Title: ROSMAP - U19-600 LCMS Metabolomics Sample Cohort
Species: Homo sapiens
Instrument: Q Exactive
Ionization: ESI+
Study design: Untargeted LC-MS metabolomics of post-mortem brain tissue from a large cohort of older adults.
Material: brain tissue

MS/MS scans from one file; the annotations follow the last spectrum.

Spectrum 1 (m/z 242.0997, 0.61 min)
big peaks (over 20%): 242.0997 [C9H17NNaO5+ precursor]
mid-size peaks (5 to 20%): 98.9846 / 109.0288 [C6H5O2+] / 112.0372 [C3H7NNaO2+] / 153.0522 [C6H10NaO3+ (loss of C3H7NO2)] / 210.1235 / 224.0892 [C9H15NNaO4+ (loss of H2O)]
small peaks (up to 5%): 52.9520 / 67.0551 [C5H7+] / 81.0341 [C5H5O+] / 85.0649 [C5H9O+] / 95.0497 [C6H7O+] / 95.0861 [C7H11+] / 97.0288 [C5H5O2+] / 97.0652 [C6H9O+] / 99.0446 [C5H7O2+] / 114.0666 / 127.0391 [C6H7O3+] / 155.9743 / 165.0911 / 171.0627 [C6H12NaO4+ (loss of C3H5NO)] / 182.9188
Spectrum 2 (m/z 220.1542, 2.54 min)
big peaks (over 20%): 90.9772 / 99.0446 [C5H7O2+] / 121.1014 [C9H13+ (loss of CH9NO4)] / 139.1117 [C9H15O+ (loss of CH7NO3)] / 167.1067 [C10H15O2+ (loss of 2 H2O + NH3)] / 185.1172 [C10H17O3+ (loss of H2O + NH3)]
mid-size peaks (5 to 20%): 55.0550 [C4H7+] / 71.0498 [C4H7O+] / 81.0705 [C6H9+] / 83.0498 [C5H7O+] / 97.0651 [C6H9O+] / 101.0237 [C4H5O3+] / 109.0651 [C7H9O+] / 111.9691 / 123.1167 [C9H15+ (loss of CH7NO4)] / 125.0597 [C7H9O2+ (loss of C3H13NO2)] / 139.9635 / 149.0961 [C10H13O+ (loss of H9NO3)] / 161.0958 / 163.0754 / 177.0912 / 178.1227
Spectrum 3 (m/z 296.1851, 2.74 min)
big peaks (over 20%): 126.0915 [C7H12NO+] / 296.1855 [C16H26NO4+ precursor]
mid-size peaks (5 to 20%): 59.0499 [C3H7O+] / 81.0704 [C6H9+] / 95.0496 [C6H7O+] / 96.0812 [C6H10N+] / 99.0808 [C6H11O+] / 109.0651 [C7H9O+] / 111.0808 [C7H11O+] / 123.0805 [C8H11O+] / 124.0760 [C7H10NO+] / 125.0598 [C7H9O2+] / 125.0836 / 127.1119 [C8H15O+] / 153.0910 [C9H13O2+] / 163.1115 [C11H15O+] / 180.1018 [C10H14NO2+] / 198.1124 [C10H16NO3+ (loss of C6H10O)] / 209.1172 [C12H17O3+ (loss of C4H9NO)] / 250.1800 [C15H24NO2+ (loss of CH2O2)] / 278.1742
small peaks (up to 5%): 107.0858 [C8H11+]
Spectrum 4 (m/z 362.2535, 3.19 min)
big peaks (over 20%): 59.0499 [C3H7O+] / 81.0704 [C6H9+] / 85.0654 [C5H9O+] / 93.0703 [C7H9+] / 95.0496 [C6H7O+] / 95.0861 [C7H11+] / 97.0652 [C6H9O+] / 99.0445 [C5H7O2+] / 107.0859 [C8H11+] / 109.0652 [C7H9O+] / 119.0859 [C9H11+] / 121.1015 [C9H13+] / 123.0806 [C8H11O+] / 125.0962 [C8H13O+] / 143.1069 [C8H15O2+] / 153.0910 [C9H13O2+] / 165.0910 [C10H13O2+] / 167.0703 [C9H11O3+] / 233.0783 / 291.1954 [C18H27O3+ (loss of H9NO3)] / 309.2059 [C18H29O4+ (loss of 2 H2O + NH3)] / 317.0309
Spectrum 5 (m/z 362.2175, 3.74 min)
big peaks (over 20%): 111.0808 [C7H11O+] / 157.0859 [C8H13O3+] / 249.1850 [C16H25O2+]
mid-size peaks (5 to 20%): 81.0707 [C6H9+] / 83.0862 [C6H11+] / 90.9772 / 93.0704 [C7H9+] / 95.0498 [C6H7O+] / 95.0862 [C7H11+] / 97.0654 [C6H9O+] / 99.0811 [C6H11O+] / 123.0808 [C8H11O+] / 125.0964 [C8H13O+] / 127.1123 [C8H15O+] / 139.0755 [C8H11O2+] / 139.1121 [C9H15O+] / 155.1069 [C9H15O2+] / 158.0897 / 158.9640 / 163.1123 [C11H15O+] / 327.1809 [C17H27O6+ (loss of H2O + NH3)] / 327.2169
Spectrum 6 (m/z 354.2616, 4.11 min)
big peaks (over 20%): 184.1332 [C10H18NO2+] / 354.2613 [C18H37NNaO4+ precursor]
mid-size peaks (5 to 20%): 55.9534 / 74.0971 [C4H12N+] / 93.0704 [C7H9+] / 95.0860 [C7H11+] / 109.1013 [C8H13+] / 121.1012 [C9H13+] / 179.1527 / 185.8496 / 253.8014 / 278.0426 / 308.8999 / 319.0900 / 338.2317 [C17H33NNaO4+ (loss of CH4)]
Spectrum 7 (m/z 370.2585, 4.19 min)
big peaks (over 20%): 370.2584 [C20H36NO5+ precursor]
mid-size peaks (5 to 20%): 58.0659 [C3H8N+] / 69.0705 [C5H9+] / 80.9485 / 81.0706 [C6H9+] / 97.0653 [C6H9O+] / 107.0858 [C8H11+] / 109.1015 [C8H13+] / 119.0857 [C9H11+] / 121.1017 [C9H13+] / 125.0964 [C8H13O+] / 135.0807 [C9H11O+] / 160.8755 / 163.1119 [C11H15O+] / 208.1331 [C12H18NO2+] / 300.1086 / 334.2376 [C20H32NO3+ (loss of 2 H2O)] / 352.2477
small peaks (up to 5%): 136.0281 / 155.9790 / 209.1176 [C12H17O3+] / 291.7038

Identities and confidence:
1 (242.0997): [M+Na]+ of C9H17NO5: pantothenic acid, CC(C)(CO)C(O)C(=O)NCCC(=O)O.
Ranked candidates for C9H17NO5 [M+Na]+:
  pantothenic acid, CC(C)(CO)C(O)C(=O)NCCC(=O)O, p=0.91
  other, p=0.09
2 (220.1542): C10H22NO4+; most likely C10H18O4 as [M+NH4]+. No structure assigned.
3 (296.1851): Ion formula C16H26NO4+; adduct and structure open.
4 (362.2535): C18H36NO6+; most likely C18H32O6 as [M+NH4]+. No structure assigned.
Ranked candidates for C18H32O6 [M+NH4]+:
  delta14-10-PhytoF, CCC(O)C=CC1OC(C(O)CCCCCCCC(=O)O)CC1O, p=0.06
  delta14-9-PhytoF, CCC(O)C=CC(O)C1CC(O)C(CCCCCCCC(=O)O)O1, p=0.05
  FA 18:2+4O, CCC(O)C1CC(O)C(C=CC(O)CCCCCCCC(=O)O)O1, p=0.04
  other, p=0.85
5 (362.2175): C17H32NO7+; most likely C17H28O7 as [M+NH4]+. No structure assigned.
Ranked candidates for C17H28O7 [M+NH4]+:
  Monic acid A, CC(=CC(=O)O)CC1OCC(CC2OC2C(C)C(C)O)C(O)C1O, p=0.28
  other, p=0.72
6 (354.2616): Ion formula C18H37NNaO4+; adduct and structure open. This ion alone may not settle the call.
7 (370.2585): Ion formula C20H36NO5+; adduct and structure open.
